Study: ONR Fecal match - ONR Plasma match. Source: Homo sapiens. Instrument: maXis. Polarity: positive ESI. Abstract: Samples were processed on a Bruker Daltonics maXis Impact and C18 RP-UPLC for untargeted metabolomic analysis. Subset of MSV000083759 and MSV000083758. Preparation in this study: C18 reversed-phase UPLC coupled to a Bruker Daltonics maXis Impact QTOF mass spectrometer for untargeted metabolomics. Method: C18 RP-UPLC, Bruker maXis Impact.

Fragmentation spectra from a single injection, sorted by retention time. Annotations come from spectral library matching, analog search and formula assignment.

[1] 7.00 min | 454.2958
85.1020|3
93.0696|2
95.0856|3
98.9840|3
107.0864|2
109.1022|3
155.0108|7 = C3H8O5P+
239.2379|3
282.2815|15 = C18H36NO+
313.2765|100 = C19H37O3+
314.2788|26
315.2804|2
451.3019|5
452.3062|2
ID: lysophosphatidylethanolamine; LPE 16:0; C21H44NO7P; [M+H]+.

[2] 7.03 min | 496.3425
86.0972|6 = C5H12N+
95.0852|2
104.1075|32 = C5H14NO+
105.1113|4
124.9997|8 = C2H6O4P+
135.1177|2
137.0981|2
166.0643|2
184.0747|100 = C5H15NO4P+
185.0770|8
258.1147|2
313.2780|6
478.3329|4 = C24H49NO6P+ loss of H2O
493.2708|4
493.3125|8
494.2874|2
494.3177|4
496.3437|18 = C24H51NO7P+ precursor
ID: Level 3: LPC 16:0 | C24H50NO7P | [M+H]+.

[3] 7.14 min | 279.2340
67.0555|34 = C5H7+
79.0544|23 = C6H7+
81.0703|88 = C6H9+
82.0726|8
91.0552|11 = C7H7+
93.0704|34 = C7H9+
95.0872|100 = C7H11+
96.0891|8
105.0712|10 = C8H9+
107.0866|23 = C8H11+
109.1020|30 = C8H13+
119.0867|8 = C9H11+
121.1032|9
123.1182|10 = C9H15+
131.0856|16 = C10H11+
135.1173|13 = C10H15+
145.1026|9 = C11H13+
159.1180|13
ID: FA 18:3, C18H30O2, [M+H]+ (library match).

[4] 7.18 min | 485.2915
95.0862|4
97.0996|3
98.9851|10
109.1021|3 = C8H13+
125.0970|4
155.0113|11 = C3H8O5P+
171.1017|3
173.0221|7 = C3H10O6P+
227.1288|7
239.2386|3 = C16H31O+
247.0578|2 = C6H16O8P+
313.2756|100 = C19H37O3+
314.2794|25
315.2820|3
469.3156|2
483.2807|3
485.2873|5
ID: Tentative: LPG 16:0 (C22H45O9P, [M+H]+).

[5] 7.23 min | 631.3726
97.1013|14 = C7H13+
125.0972|47
153.0918|26 = C9H13O2+
171.1023|54 = C9H15O3+
189.1127|28 = C9H17O4+
199.1332|17 = C11H19O3+
217.1460|15 = C11H21O4+
227.1291|100 = C12H19O4+
228.1345|18
397.2259|60 = C21H33O7+
398.2258|17
415.2369|28 = C21H35O8+
443.2664|58 = C23H39O8+
444.2704|20
613.3642|21 = C32H53O11+ loss of H2O
629.3370|13
629.3665|15
629.4052|13
ID: Ion C32H55O12+, likely [M+H]+ of C32H54O12; structure open. Class: Glycerolipids. (p = 0.96).
Candidates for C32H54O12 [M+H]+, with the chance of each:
CCOC(=O)CCCCCCCC(=O)OCC(COC(=O)CCCCCCCC(=O)O)OC(=O)CCCCCCCC(=O)O (in silico) 0.07
CCOC(=O)CCCCCCCC(=O)OC(COC(=O)CCCCCCCC(=O)O)COC(=O)CCCCCCCC(=O)O (in silico) 0.03
not listed 0.90

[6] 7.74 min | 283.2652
69.0706|38 = C5H9+
79.0550|42 = C6H7+
81.0700|52 = C6H9+
83.0860|77 = C6H11+
93.0709|65 = C7H9+
95.0863|91 = C7H11+
97.0655|74 = C6H9O+
97.1020|46 = C7H13+
107.0861|100 = C8H11+
109.1018|43 = C8H13+
111.0815|30 = C7H11O+
121.1018|83 = C9H13+
125.0970|26
135.1176|91 = C10H15+
139.1125|30 = C9H15O+
149.1337|71 = C11H17+
153.1283|25 = C10H17O+
163.1491|34
ID: Composition C18H35O2+; not identified further. (p = 1.00)

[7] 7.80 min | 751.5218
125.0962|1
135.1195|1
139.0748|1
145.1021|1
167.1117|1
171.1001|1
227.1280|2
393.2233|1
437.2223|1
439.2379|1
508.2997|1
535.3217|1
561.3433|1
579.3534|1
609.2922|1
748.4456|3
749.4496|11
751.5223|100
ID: No confident match or formula.

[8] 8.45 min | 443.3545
109.1003|8 = C8H13+
119.0841|10
133.1017|9 = C10H13+
135.1169|7 = C10H15+
145.1009|5 = C11H13+
173.0971|6 = C12H13O+
175.1089|7
183.1165|6 = C14H15+
189.1626|7
191.1049|6
249.1660|7
285.1883|9 = C19H25O2+
293.2061|5
407.3319|11 = C29H43O+ loss of 2 H2O
425.3394|14 = C29H45O2+ loss of H2O
426.3478|6
441.3363|5
443.3544|100 = C29H47O3+ precursor
ID: Composition C29H47O3+; not identified further. (p = 0.95).
Candidates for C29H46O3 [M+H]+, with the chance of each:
5alpha,8alpha-epidioxysterol, CC(C)C(C)C1CC1C(C)C1CCC2C1(C)CCC1C23C=CC2(CC(O)CCC12C)OO3 0.14
7-dehydroporiferasterol peroxide, CCC(C=CC(C)C1CCC2C1(C)CCC1C23C=CC2(CC(O)CCC12C)OO3)C(C)C 0.10
CC(=O)C1CC(O)CC2=CC(=O)C3C4CCC(C(C)CCCC(C)C)C4(C)CCC3C21C 0.05
CC(CCC(C)C1CCC2C1(C)CCC1C23C=CC2(CC(O)CCC12C)OO3)C1CC1C 0.05
not listed 0.66
